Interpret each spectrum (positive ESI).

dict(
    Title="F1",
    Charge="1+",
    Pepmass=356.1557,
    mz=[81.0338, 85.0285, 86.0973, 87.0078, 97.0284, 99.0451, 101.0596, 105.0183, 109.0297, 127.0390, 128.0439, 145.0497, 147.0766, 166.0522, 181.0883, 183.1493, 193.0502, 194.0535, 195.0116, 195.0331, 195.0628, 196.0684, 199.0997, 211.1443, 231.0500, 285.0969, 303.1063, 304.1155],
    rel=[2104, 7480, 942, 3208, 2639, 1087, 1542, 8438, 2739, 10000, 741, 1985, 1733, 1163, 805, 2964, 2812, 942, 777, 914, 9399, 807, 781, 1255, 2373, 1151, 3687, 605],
    label=["C5H5O+", "C4H5O2+", "", "C3H3O3+", "C5H5O2+", "", "C5H9O2+", "C3H5O4+", "", "C6H7O3+", "", "C6H9O4+", "", "", "", "", "C10H9O4+ (C3H17NO6 lost)", "", "", "", "", "", "", "", "", "C13H17O7+ (H9NO3 lost)", "C13H19O8+ (2 H2O + NH3 lost)", ""]
)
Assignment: Ion C13H26NO10+, likely [M+NH4]+ of C13H22O10; structure open. RT = 0.9 min

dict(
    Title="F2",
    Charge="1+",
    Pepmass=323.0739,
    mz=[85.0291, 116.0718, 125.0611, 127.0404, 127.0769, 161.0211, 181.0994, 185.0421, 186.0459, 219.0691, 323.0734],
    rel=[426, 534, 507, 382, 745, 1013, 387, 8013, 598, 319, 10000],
    label=["C4H5O2+", "", "", "", "", "C7H6NaO3+ (C6H10O5 lost)", "", "C6H10NaO5+ (C7H6O3 lost)", "", "", "C13H16NaO8+ (precursor)"]
)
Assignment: Ion C13H16NaO8+, likely [M+Na]+ of C13H16O8; structure open. Class: Organooxygen compounds. RT = 0.9 min

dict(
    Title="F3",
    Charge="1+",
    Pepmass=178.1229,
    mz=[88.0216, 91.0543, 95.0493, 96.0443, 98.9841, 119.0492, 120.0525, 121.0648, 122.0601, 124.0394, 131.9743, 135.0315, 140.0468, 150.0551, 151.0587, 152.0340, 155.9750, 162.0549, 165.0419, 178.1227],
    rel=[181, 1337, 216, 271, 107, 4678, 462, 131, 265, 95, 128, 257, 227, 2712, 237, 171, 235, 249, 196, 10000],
    label=["", "C7H7+ (C4H9NO lost)", "C6H7O+ (C5H9N lost)", "C5H6NO+ (C6H10 lost)", "", "C8H7O+ (C3H9N lost)", "", "", "C7H8NO+ (C4H8 lost)", "", "", "", "", "", "", "", "", "", "", "C11H16NO+ (precursor)"]
)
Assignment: Composition C11H16NO+; not identified further. RT = 1.0 min

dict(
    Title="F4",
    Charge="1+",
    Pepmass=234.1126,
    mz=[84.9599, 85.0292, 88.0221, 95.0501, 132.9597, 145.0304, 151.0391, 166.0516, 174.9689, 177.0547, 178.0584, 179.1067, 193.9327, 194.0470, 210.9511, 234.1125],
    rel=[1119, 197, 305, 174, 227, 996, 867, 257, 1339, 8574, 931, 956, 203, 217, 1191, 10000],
    label=["", "", "", "", "", "", "C8H7O3+ (C5H9N lost)", "", "", "C10H9O3+ (C3H7N lost)", "", "C11H15O2+ (C2HNO lost)", "", "", "", "C13H16NO3+ (precursor)"]
)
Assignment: Composition C13H16NO3+; not identified further. RT = 1.1 min

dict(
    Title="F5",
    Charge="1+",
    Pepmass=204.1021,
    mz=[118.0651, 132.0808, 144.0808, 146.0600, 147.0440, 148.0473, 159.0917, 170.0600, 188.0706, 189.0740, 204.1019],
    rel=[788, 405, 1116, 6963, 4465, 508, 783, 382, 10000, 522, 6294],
    label=["C8H8N+ (C4H6O2 lost)", "C9H10N+ (C3H4O2 lost)", "C10H10N+ (C2H4O2 lost)", "C9H8NO+ (C3H6O lost)", "C9H7O2+ (C3H7N lost)", "", "", "", "C11H10NO2+ (CH4 lost)", "", "C12H14NO2+ (precursor)"]
)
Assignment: Composition C12H14NO2+; not identified further. RT = 1.1 min

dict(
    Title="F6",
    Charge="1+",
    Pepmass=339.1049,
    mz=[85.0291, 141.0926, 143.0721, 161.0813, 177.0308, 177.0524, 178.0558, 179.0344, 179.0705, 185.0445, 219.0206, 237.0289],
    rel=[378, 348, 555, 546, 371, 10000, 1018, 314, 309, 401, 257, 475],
    label=["", "", "", "C7H13O4+ (C7H7NaO4 lost)", "", "C8H10NaO3+ (C6H10O5 lost)", "", "", "", "C8H9O5+ (C6H11NaO3 lost)", "", ""]
)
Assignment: Ion C14H20NaO8+, likely [M+Na]+ of C14H20O8; structure open. RT = 1.1 min.
Chance of each structure for C14H20O8 [M+Na]+: CC(C)=C1OC(C)=C(OC2OC(CO)C(O)C(O)C2O)C1=O, p=0.10 | none of these, p=0.90

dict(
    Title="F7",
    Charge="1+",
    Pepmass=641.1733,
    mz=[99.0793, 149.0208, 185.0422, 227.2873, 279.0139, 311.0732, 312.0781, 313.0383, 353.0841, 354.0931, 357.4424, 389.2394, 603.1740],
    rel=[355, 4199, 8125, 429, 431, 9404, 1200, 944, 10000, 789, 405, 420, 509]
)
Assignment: Unassigned. RT = 1.1 min

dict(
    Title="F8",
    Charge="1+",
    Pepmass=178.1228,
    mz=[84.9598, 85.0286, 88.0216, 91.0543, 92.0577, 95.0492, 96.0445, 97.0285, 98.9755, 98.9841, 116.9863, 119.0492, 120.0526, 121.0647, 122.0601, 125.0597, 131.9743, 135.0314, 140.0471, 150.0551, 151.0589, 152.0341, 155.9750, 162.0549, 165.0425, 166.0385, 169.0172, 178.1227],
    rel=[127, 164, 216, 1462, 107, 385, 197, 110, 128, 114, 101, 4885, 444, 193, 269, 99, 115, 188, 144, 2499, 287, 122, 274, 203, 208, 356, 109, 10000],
    label=["", "", "", "C7H7+ (C4H9NO lost)", "", "C6H7O+ (C5H9N lost)", "C5H6NO+ (C6H10 lost)", "", "", "", "", "C8H7O+ (C3H9N lost)", "", "", "C7H8NO+ (C4H8 lost)", "", "", "", "", "", "", "", "", "", "", "", "", "C11H16NO+ (precursor)"]
)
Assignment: Composition C11H16NO+; not identified further. RT = 1.1 min

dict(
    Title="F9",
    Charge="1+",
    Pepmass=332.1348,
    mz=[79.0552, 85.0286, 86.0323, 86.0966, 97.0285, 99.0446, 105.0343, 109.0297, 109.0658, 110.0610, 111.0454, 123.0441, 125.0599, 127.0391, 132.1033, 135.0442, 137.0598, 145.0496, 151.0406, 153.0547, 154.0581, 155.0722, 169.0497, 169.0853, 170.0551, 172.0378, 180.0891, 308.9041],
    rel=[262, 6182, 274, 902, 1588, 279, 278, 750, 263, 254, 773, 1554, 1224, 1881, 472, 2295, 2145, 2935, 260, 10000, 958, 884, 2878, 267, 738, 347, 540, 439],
    label=["", "C4H5O2+", "", "", "C5H5O2+", "", "", "", "", "", "", "C7H7O2+", "C7H9O2+", "C6H7O3+", "", "C8H7O2+ (C6H15NO6 lost)", "C8H9O2+ (C6H13NO6 lost)", "C6H9O4+ (C8H13NO4 lost)", "", "C8H9O3+ (C6H13NO5 lost)", "", "", "C8H9O4+ (C6H13NO4 lost)", "", "", "", "", ""]
)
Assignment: Ion C14H22NO8+, likely [M+NH4]+ of C14H18O8; structure open. RT = 1.1 min

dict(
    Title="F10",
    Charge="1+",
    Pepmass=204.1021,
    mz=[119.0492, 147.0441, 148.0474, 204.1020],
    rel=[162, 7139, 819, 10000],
    label=["", "C9H7O2+ (C3H7N lost)", "", "C12H14NO2+ (precursor)"]
)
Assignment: Composition C12H14NO2+; not identified further. RT = 1.2 min

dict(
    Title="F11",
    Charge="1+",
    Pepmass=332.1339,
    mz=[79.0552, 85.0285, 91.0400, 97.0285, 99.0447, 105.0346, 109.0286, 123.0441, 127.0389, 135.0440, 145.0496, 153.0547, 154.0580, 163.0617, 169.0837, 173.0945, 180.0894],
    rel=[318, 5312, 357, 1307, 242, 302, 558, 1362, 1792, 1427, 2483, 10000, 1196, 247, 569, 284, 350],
    label=["", "C4H5O2+", "", "C5H5O2+", "", "", "C6H5O2+", "C7H7O2+", "C6H7O3+", "C8H7O2+ (C6H15NO6 lost)", "C6H9O4+ (C8H13NO4 lost)", "C8H9O3+ (C6H13NO5 lost)", "", "", "", "", ""]
)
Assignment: Ion C14H22NO8+, likely [M+NH4]+ of C14H18O8; structure open. RT = 1.2 min

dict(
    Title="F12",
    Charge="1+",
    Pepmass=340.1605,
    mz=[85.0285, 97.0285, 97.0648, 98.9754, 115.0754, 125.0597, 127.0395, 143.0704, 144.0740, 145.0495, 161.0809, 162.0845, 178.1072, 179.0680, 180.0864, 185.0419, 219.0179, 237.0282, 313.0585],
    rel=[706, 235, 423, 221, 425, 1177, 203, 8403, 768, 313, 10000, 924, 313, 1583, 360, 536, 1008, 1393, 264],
    label=["C4H5O2+", "", "C6H9O+", "", "C6H11O2+", "C7H9O2+", "", "C7H11O3+ (C6H15NO6 lost)", "", "", "C7H13O4+ (C6H13NO5 lost)", "", "", "", "", "", "", "", ""]
)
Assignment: Ion C13H26NO9+, likely [M+NH4]+ of C13H22O9; structure open. RT = 1.3 min

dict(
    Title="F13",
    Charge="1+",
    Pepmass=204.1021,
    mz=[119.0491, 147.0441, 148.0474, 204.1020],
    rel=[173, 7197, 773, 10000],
    label=["", "C9H7O2+ (C3H7N lost)", "", "C12H14NO2+ (precursor)"]
)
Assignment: Composition C12H14NO2+; not identified further. RT = 1.3 min

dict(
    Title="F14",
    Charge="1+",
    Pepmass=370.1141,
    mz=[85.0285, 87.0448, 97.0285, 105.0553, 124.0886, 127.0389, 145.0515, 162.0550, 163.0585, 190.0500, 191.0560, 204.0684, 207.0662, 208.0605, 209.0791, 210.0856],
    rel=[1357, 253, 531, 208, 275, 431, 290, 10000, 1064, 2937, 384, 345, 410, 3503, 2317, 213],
    label=["C4H5O2+", "", "C5H5O2+", "", "", "C6H7O3+", "", "C9H8NO2+", "", "C10H8NO3+ (C6H12O6 lost)", "", "", "C11H11O4+ (C5H9NO5 lost)", "C10H10NO4+ (C6H10O5 lost)", "", ""]
)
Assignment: Ion C16H20NO9+, likely [M+H]+ of C16H19NO9; structure open. RT = 1.4 min.
Chance of each structure for C16H19NO9 [M+H]+: 7-hydroxy-2-oxindole-3-acetic acid beta-glucoside, O=C(O)CC1C(=O)Nc2c(OC3OC(CO)C(O)C(O)C3O)cccc21, p=0.15 | none of these, p=0.85

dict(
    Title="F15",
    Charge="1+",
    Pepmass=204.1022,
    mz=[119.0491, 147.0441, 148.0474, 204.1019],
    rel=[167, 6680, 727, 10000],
    label=["", "C9H7O2+ (C3H7N lost)", "", "C12H14NO2+ (precursor)"]
)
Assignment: Composition C12H14NO2+; not identified further. RT = 1.4 min

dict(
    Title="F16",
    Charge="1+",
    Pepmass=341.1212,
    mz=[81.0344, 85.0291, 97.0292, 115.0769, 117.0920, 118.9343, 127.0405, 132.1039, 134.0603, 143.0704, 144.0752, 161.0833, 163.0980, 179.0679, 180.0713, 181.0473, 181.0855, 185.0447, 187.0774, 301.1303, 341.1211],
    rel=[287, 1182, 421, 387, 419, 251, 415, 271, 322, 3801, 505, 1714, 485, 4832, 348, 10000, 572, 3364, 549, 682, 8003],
    label=["", "C4H5O2+", "C5H5O2+", "", "C6H13O2+", "", "", "", "", "C7H11O3+ (C7H11NaO5 lost)", "", "", "", "C8H12NaO3+ (C6H10O5 lost)", "", "C7H10NaO4+ (C7H12O4 lost)", "C10H13O3+ (C4H9NaO5 lost)", "C8H9O5+ (C6H13NaO3 lost)", "", "", "C14H22NaO8+ (precursor)"]
)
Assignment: Ion C14H22NaO8+, likely [M+Na]+ of C14H22O8; structure open. RT = 1.4 min

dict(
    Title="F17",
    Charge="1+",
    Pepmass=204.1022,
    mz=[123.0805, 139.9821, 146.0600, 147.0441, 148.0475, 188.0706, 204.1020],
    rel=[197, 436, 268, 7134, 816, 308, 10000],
    label=["", "", "", "C9H7O2+ (C3H7N lost)", "", "C11H10NO2+ (CH4 lost)", "C12H14NO2+ (precursor)"]
)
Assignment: Composition C12H14NO2+; not identified further. RT = 1.5 min

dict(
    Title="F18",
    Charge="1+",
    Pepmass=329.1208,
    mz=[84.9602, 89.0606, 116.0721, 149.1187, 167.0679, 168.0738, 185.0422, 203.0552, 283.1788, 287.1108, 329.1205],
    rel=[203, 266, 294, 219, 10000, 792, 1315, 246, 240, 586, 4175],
    label=["", "", "", "", "C7H12NaO3+ (C6H10O5 lost)", "", "C6H10NaO5+ (C7H12O3 lost)", "", "", "C11H20NaO7+ (C2H2O lost)", "C13H22NaO8+ (precursor)"]
)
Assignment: Ion C13H22NaO8+, likely [M+Na]+ of C13H22O8; structure open. RT = 1.5 min

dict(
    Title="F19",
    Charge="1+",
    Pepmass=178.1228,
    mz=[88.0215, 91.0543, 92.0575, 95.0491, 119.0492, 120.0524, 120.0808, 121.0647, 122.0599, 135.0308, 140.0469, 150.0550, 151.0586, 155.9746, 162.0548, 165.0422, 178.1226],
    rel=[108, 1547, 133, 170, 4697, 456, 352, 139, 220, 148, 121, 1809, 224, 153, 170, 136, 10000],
    label=["", "C7H7+ (C4H9NO lost)", "", "", "C8H7O+ (C3H9N lost)", "", "C8H10N+ (C3H6O lost)", "", "C7H8NO+ (C4H8 lost)", "", "", "", "", "", "", "", "C11H16NO+ (precursor)"]
)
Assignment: Composition C11H16NO+; not identified further. RT = 1.5 min

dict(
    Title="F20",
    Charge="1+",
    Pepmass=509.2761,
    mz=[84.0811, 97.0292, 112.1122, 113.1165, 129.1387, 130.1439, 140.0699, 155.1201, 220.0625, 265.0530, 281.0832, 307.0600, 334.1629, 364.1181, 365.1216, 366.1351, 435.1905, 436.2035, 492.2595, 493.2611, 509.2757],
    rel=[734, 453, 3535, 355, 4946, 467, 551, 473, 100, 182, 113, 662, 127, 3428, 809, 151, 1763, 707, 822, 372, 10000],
    label=["C5H10N+", "C5H5O2+", "C7H14N+", "", "C7H17N2+", "", "C7H10NO2+", "", "", "", "", "C18H11O5+", "", "C21H18NO5+ (C7H19N3 lost)", "", "", "C25H27N2O5+ (C3H10N2 lost)", "", "", "", "C28H37N4O5+ (precursor)"]
)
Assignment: Ion C28H37N4O5+, likely [M+H]+ of C28H36N4O5; structure open. RT = 1.6 min

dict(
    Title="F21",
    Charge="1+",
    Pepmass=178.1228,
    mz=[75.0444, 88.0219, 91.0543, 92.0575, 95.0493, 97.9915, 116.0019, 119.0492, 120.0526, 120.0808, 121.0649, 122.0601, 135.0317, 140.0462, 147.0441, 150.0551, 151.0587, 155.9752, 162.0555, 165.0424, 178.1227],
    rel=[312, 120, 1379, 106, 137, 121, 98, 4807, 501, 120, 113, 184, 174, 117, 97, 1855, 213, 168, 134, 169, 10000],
    label=["", "", "C7H7+ (C4H9NO lost)", "", "", "", "", "C8H7O+ (C3H9N lost)", "", "", "", "", "", "", "", "", "", "", "", "", "C11H16NO+ (precursor)"]
)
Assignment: Composition C11H16NO+; not identified further. RT = 1.6 min

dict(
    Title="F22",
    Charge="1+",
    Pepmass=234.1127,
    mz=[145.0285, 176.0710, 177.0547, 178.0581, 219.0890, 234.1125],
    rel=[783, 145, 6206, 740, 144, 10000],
    label=["C9H5O2+ (C4H11NO lost)", "", "C10H9O3+ (C3H7N lost)", "", "", "C13H16NO3+ (precursor)"]
)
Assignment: Composition C13H16NO3+; not identified further. RT = 1.7 min

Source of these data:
Species: Zea mays
MS platform: Q-Exactive
Preparation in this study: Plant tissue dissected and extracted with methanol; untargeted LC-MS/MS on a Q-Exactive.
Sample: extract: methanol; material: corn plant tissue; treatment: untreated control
Title: Corn-Bacillus Interaction V
Repository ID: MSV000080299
